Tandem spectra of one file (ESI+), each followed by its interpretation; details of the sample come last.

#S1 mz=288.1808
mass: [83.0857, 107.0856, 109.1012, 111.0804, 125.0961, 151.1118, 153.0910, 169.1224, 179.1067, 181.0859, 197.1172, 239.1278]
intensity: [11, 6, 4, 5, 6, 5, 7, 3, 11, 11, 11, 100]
annotation: ["C6H11+", "C8H11+", "C8H13+", "C7H11O+", "C8H13O+", "C10H15O+", "C9H13O2+", null, "C11H15O2+", null, "C11H17O3+", "C13H19O4+"]
Assignment: C14H26NO5+; most likely C14H22O5 as [M+NH4]+. No structure assigned. Eluted at 447 s.

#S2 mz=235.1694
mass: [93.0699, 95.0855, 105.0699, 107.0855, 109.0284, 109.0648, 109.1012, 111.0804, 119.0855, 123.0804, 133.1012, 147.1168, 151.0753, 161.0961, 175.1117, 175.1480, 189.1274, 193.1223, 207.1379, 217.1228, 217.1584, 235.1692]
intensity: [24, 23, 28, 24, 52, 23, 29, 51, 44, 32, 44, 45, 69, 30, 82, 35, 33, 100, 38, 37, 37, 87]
annotation: ["C7H9+", "C7H11+", "C8H9+", "C8H11+", "C6H5O2+", "C7H9O+", "C8H13+", "C7H11O+", "C9H11+", "C8H11O+", "C10H13+", "C11H15+", "C9H11O2+", "C11H13O+", "C12H15O+", "C13H19+", "C13H17O+", "C12H17O2+", "C13H19O2+", null, "C15H21O+", "C15H23O2+ precursor"]
Assignment: Ion formula C15H23O2+; adduct and structure open. Eluted at 445 s.

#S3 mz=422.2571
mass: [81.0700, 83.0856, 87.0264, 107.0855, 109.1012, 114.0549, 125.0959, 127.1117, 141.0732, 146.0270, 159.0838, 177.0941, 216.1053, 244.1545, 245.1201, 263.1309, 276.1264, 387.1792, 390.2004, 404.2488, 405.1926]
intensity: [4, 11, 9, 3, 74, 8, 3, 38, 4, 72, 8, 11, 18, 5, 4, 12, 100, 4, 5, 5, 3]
annotation: [null, "C6H11+", "C4H7S+", null, "C8H13+", "C5H8NO2+", null, "C8H15O+", null, "C5H8NO2S+", "C8H15OS+", "C8H17O2S+", "C10H18NO2S+", "C12H22NO4+", null, "C12H23O4S+", "C12H22NO4S+", null, null, null, null]
Assignment: C20H40NO6S+; most likely C20H39NO6S as [M+H]+. No structure assigned. Likely class: Carboxylic acids and derivatives. Eluted at 446 s.

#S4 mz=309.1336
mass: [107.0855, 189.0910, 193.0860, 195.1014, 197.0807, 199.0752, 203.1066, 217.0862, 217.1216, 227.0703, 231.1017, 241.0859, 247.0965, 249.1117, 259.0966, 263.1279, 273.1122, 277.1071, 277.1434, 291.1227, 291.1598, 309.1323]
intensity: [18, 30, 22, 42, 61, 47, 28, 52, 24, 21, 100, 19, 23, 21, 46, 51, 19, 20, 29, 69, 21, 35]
annotation: ["C8H11+", "C12H13O2+", "C11H13O3+", "C11H15O3+", "C10H13O4+", "C13H11O2+", "C13H15O2+", "C13H13O3+", "C14H17O2+", "C14H11O3+", "C14H15O3+", "C15H13O3+", "C14H15O4+", "C14H17O4+", "C15H15O4+", "C15H19O4+", "C16H17O4+", "C15H17O5+", null, "C16H19O5+", null, "C16H21O6+ precursor"]
Assignment: C16H21O6+; most likely C16H20O6 as [M+H]+. No structure assigned. Eluted at 443 s.
Possible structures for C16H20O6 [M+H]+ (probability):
- COC1=C(OC)C(=O)C(CCC2(C)CCC(=O)O2)=C(C)C1=O (30%)
- COC1=C(OC)C(=O)C(CC=C(C)CCC(=O)O)=C(C)C1=O (17%)
- COCC12C(=O)C(OC)=CC(=O)C1CC=C(C)C2CC(=O)O (9%)
- C=CCC1=C(C(C)(C)CC(=O)O)C(=O)C(OC)=C(OC)C1=O (4%)
- none of these (40%)

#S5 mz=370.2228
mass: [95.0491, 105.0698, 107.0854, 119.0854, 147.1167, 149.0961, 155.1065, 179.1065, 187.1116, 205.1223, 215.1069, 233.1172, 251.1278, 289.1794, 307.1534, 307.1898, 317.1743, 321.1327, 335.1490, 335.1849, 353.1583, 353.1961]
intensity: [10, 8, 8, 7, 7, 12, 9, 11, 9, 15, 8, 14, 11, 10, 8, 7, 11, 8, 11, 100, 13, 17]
annotation: ["C6H7O+", "C8H9+", "C8H11+", "C9H11+", "C11H15+", "C10H13O+", "C9H15O2+", "C11H15O2+", "C13H15O+", "C13H17O2+", null, null, "C14H19O4+", "C18H25O3+", "C17H23O5+", "C18H27O4+", "C19H25O4+", null, null, "C19H27O5+", null, "C19H29O6+"]
Assignment: C19H32NO6+; most likely C19H28O6 as [M+NH4]+. No structure assigned. Eluted at 448 s.

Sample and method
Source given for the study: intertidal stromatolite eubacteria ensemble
Acquired on: Q Exactive
Study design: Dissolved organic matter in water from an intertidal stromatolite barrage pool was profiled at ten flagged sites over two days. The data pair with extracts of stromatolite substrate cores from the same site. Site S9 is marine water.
Sample: site: S9; material: pool water (dissolved organic matter); setting: marine water; method: C18 reverse phase, positive ESI, Q Exactive
Title: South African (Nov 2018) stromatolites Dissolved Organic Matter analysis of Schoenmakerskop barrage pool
